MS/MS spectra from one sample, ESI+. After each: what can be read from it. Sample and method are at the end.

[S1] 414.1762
379.139   100 = C19H23O8+ (H2O + NH3 lost)
361.129   76 = C19H21O7+ (2 H2O + NH3 lost)
333.134   70 = C18H21O6+ (CH7NO3 lost)
397.151   54
315.123   52 = C18H19O5+ (CH9NO4 lost)
351.144   36 = C18H23O7+ (CH5NO2 lost)
343.118   33 = C19H19O6+ (H9NO3 lost)
379.101   33
361.166   30
287.128   28 = C17H19O4+
269.118   23 = C17H17O3+
333.097   23 = C17H17O7+ (C2H11NO2 lost)
343.155   22
315.159   21
379.177   20
297.113   19 = C18H17O4+
273.113   18 = C16H17O4+
319.118   18 = C17H19O6+ (C2H9NO3 lost)
305.139   18 = C17H21O5+
227.107   18 = C15H15O2+
337.129   17 = C17H21O7+ (C2H7NO2 lost)
351.107   17 = C17H19O8+ (C2H9NO lost)
Annotation: C19H28NO9+; most likely C19H24O9 as [M+NH4]+. No structure assigned. (p = 0.97). Elutes at 250 s.

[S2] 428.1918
393.156   100 = C20H25O8+ (H2O + NH3 lost)
393.117   95
375.145   87 = C20H23O7+ (2 H2O + NH3 lost)
329.139   66 = C19H21O5+ (CH9NO4 lost)
347.112   61 = C18H19O7+ (C2H11NO2 lost)
347.150   60 = C19H23O6+ (CH7NO3 lost)
375.107   58
411.120   57
365.123   44 = C18H21O8+ (C2H9NO lost)
357.134   43 = C20H21O6+ (H9NO3 lost)
329.102   39 = C18H17O6+ (C2H13NO3 lost)
411.169   34
301.144   33 = C18H21O4+
301.107   32 = C17H17O5+
311.128   30 = C19H19O4+
319.118   28 = C17H19O6+
365.161   27 = C19H25O7+ (CH5NO2 lost)
283.133   27 = C18H19O3+
287.128   26 = C17H19O4+
104.107   25
241.123   25
184.074   24 = C9H12O4+•
Annotation: The ion is C20H30NO9+. (p = 1.00). Elutes at 251 s.

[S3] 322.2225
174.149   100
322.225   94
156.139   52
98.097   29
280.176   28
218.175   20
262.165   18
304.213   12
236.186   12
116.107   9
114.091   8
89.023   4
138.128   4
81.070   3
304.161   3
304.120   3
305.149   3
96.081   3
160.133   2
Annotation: Unassigned. Elutes at 251 s.

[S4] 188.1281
125.096   100 = C8H13O+ (CH5NO2 lost)
170.118   90 = C9H16NO2+ (H2O lost)
111.081   90 = C7H11O+ (C2H7NO2 lost)
153.091   71 = C9H13O2+ (H2O + NH3 lost)
107.086   39 = C8H11+ (CH7NO3 lost)
83.086   33 = C6H11+
114.091   31 = C6H12NO+ (C3H6O2 lost)
171.102   26 = C9H15O3+ (NH3 lost)
97.101   22 = C7H13+ (C2H5NO3 lost)
135.080   20 = C9H11O+ (2 H2O + NH3 lost)
142.123   18 = C8H16NO+ (CH2O2 lost)
93.070   16 = C7H9+ (C2H9NO3 lost)
124.112   11 = C8H14N+ (CH2O2 + H2O lost)
152.107   10 = C9H14NO+ (2 H2O lost)
79.054   8 = C6H7+
161.071   4
109.101   4
188.128   3 = C9H18NO3+ precursor
81.070   3
98.097   3
97.065   3
129.091   3
Annotation: The ion is C9H18NO3+. Likely class: Fatty Acyls. (p = 1.00). Elutes at 252 s.

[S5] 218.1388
132.102   100
183.102   90 = C10H15O3+ (H2O + NH3 lost)
169.086   79 = C9H13O3+ (CH7NO lost)
151.075   62 = C9H11O2+ (CH9NO2 lost)
144.102   34
88.076   34
165.091   32 = C10H13O2+ (2 H2O + NH3 lost)
125.060   25 = C7H9O2+ (C3H11NO2 lost)
114.091   23
218.138   23 = C10H20NO4+ precursor
123.080   21 = C8H11O+ (C2H9NO3 lost)
99.044   19 = C5H7O2+
96.081   18
98.096   16
116.071   16
95.086   14 = C7H11+
155.107   12 = C9H15O2+ (CH5NO2 lost)
137.096   11 = C9H13O+ (CH7NO3 lost)
116.107   10
87.044   9 = C4H7O2+
141.091   9 = C8H13O2+ (C2H7NO2 lost)
95.049   9 = C6H7O+
Annotation: The ion is C10H20NO4+. (p = 1.00). Elutes at 253 s.

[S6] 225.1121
165.091   100 = C10H13O2+ (C2H4O2 lost)
207.102   92 = C12H15O3+ (H2O lost)
99.044   51 = C5H7O2+
147.081   49 = C10H11O+ (C2H6O3 lost)
109.065   42 = C7H9O+
167.070   40 = C9H11O3+ (C3H6O lost)
225.111   30 = C12H17O4+ precursor
125.060   29 = C7H9O2+
95.049   29 = C6H7O+
123.080   26 = C8H11O+
109.101   25 = C8H13+
189.091   23 = C12H13O2+ (2 H2O lost)
149.096   22 = C10H13O+ (C2H4O3 lost)
119.086   21 = C9H11+
105.070   19 = C8H9+
161.096   17 = C11H13O+ (CH2O2 + H2O lost)
207.136   16
137.096   16 = C9H13O+ (C3H4O3 lost)
179.107   15 = C11H15O2+ (CH2O2 lost)
107.086   12 = C8H11+
167.107   12 = C10H15O2+ (C2H2O2 lost)
93.070   10 = C7H9+
Annotation: The ion is C12H17O4+. (p = 1.00). Elutes at 253 s.

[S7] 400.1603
365.123   100 = C18H21O8+ (H2O + NH3 lost)
319.118   58 = C17H19O6+ (CH7NO3 lost)
383.134   56 = C18H23O9+ (NH3 lost)
347.150   54
347.112   53 = C18H19O7+ (2 H2O + NH3 lost)
365.161   52
337.128   42 = C17H21O7+ (CH5NO2 lost)
127.075   34 = C7H11O2+
301.144   34
301.107   32 = C17H17O5+ (CH9NO4 lost)
319.155   31
329.139   29
103.039   26 = C4H7O3+
273.112   24 = C16H17O4+
141.055   24 = C7H9O3+
383.172   24
291.123   23 = C16H19O5+
283.133   19
229.123   19 = C15H17O2+
329.102   18 = C18H17O6+ (H9NO3 lost)
231.102   17 = C14H15O3+
257.117   15 = C16H17O3+
Annotation: C18H26NO9+; most likely C18H22O9 as [M+NH4]+. No structure assigned. (p = 0.96). Elutes at 253 s.

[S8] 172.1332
109.101   100 = C8H13+ (CH5NO2 lost)
155.107   19 = C9H15O2+ (NH3 lost)
119.086   8 = C9H11+ (2 H2O + NH3 lost)
95.086   7 = C7H11+ (C2H7NO2 lost)
137.096   6 = C9H13O+ (H2O + NH3 lost)
81.070   5 = C6H9+ (C3H9NO2 lost)
83.086   5 = C6H11+ (C3H7NO2 lost)
111.080   4 = C7H11O+ (C2H7NO lost)
172.133   3 = C9H18NO2+ precursor
91.054   3
93.070   3
85.065   2
Annotation: C9H18NO2+; most likely C9H14O2 as [M+NH4]+. No structure assigned. (p = 0.83). Elutes at 257 s.

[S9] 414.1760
379.139   100 = C19H23O8+ (H2O + NH3 lost)
361.128   65 = C19H21O7+ (2 H2O + NH3 lost)
333.134   60 = C18H21O6+ (CH7NO3 lost)
315.123   51 = C18H19O5+ (CH9NO4 lost)
397.151   49 = C19H25O9+ (NH3 lost)
351.145   37 = C18H23O7+ (CH5NO2 lost)
361.166   36
287.128   33 = C17H19O4+
343.117   28 = C19H19O6+ (H9NO3 lost)
343.155   26
379.100   25
315.159   23
379.177   23
127.075   21 = C7H11O2+
269.117   21 = C17H17O3+
273.113   19 = C16H17O4+
319.118   18 = C17H19O6+ (C2H9NO3 lost)
333.097   18 = C17H17O7+ (C2H11NO2 lost)
351.107   17 = C17H19O8+ (C2H9NO lost)
305.138   17 = C17H21O5+
241.123   17 = C16H17O2+
271.133   17 = C17H19O3+
Annotation: C19H28NO9+; most likely C19H24O9 as [M+NH4]+. No structure assigned. (p = 0.98). Elutes at 257 s.

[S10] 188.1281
111.080   100 = C7H11O+ (C2H7NO2 lost)
125.096   81 = C8H13O+ (CH5NO2 lost)
153.091   56 = C9H13O2+ (H2O + NH3 lost)
83.086   20 = C6H11+
171.102   20 = C9H15O3+ (NH3 lost)
93.070   14 = C7H9+ (C2H9NO3 lost)
107.086   13 = C8H11+ (CH7NO3 lost)
170.118   6 = C9H16NO2+ (H2O lost)
135.080   3
129.091   3
Annotation: The ion is C9H18NO3+. (p = 1.00). Elutes at 258 s.

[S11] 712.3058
120.081   100 = C8H10N+
217.098   18 = C12H13N2O2+
177.102   17 = C10H13N2O+
348.167   15
274.119   14 = C14H16N3O3+
331.140   14
712.306   13 = C32H42N9O10+ precursor
472.195   12 = C21H26N7O6+
229.094   12
619.262   11 = C30H35N8O7+ (C2H7NO3 lost)
376.162   11
89.060   11 = C4H9O2+
291.145   10
189.102   10 = C11H13N2O+
133.086   10 = C6H13O3+
205.098   10 = C11H13N2O2+
223.108   10 = C11H15N2O3+
319.139   8 = C14H23O8+
172.071   8 = C6H10N3O3+
415.173   8 = C19H23N6O5+
262.118   8 = C13H16N3O3+
405.188   7
Annotation: C32H42N9O10+; most likely C32H41N9O10 as [M+H]+. No structure assigned. (p = 0.97). Elutes at 258 s.

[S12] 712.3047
120.081   100 = C8H10N+
217.097   18 = C12H13N2O2+
348.167   16
274.119   15 = C14H16N3O3+
177.102   15 = C10H13N2O+
619.260   14 = C27H37N7O10+•
331.140   13
89.060   13 = C4H9O2+
472.194   13
712.304   12 = C32H42N9O10+ precursor
133.086   12 = C6H13O3+
376.162   11
291.145   10
205.098   10 = C11H13N2O2+
229.094   9
415.172   9
189.101   9
223.108   9 = C11H15N2O3+
319.140   9 = C15H19N4O4+
262.119   8 = C13H16N3O3+
405.189   7 = C18H25N6O5+
172.072   7 = C6H10N3O3+
Annotation: C32H42N9O10+; most likely C32H41N9O10 as [M+H]+. No structure assigned. (p = 0.97). Elutes at 258 s.

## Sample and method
Source given for the study: environmental samples
Acquired on: Q Exactive
Preparation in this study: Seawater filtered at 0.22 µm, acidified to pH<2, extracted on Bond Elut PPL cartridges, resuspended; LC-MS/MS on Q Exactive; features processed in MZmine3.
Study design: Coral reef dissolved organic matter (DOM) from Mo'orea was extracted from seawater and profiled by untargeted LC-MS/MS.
Setting: coral reef, Mo'orea
Method: Q Exactive LC-MS/MS, PPL extract
Material: seawater DOM (PPL extract)
Study: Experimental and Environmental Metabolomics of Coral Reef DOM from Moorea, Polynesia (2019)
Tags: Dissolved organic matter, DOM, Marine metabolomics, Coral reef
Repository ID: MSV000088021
